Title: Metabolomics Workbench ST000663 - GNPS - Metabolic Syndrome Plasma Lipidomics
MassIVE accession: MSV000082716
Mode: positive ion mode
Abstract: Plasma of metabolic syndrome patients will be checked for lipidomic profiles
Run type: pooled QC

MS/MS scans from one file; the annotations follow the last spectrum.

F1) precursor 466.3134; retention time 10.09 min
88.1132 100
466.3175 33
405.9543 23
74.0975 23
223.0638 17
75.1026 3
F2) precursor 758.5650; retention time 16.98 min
758.5692 100 precursor
184.0725 20 C5H15NO4P+
503.1073 3
429.0916 3
341.0163 2
355.0700 2
281.0488 2
415.0349 2
221.0860 1

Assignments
F1 (466.3134): No annotation.
F2 (758.5650): Lipid: PC 34:2 (C42H80NO8P, [M+H]+). Only the total of carbons and double bonds is known.
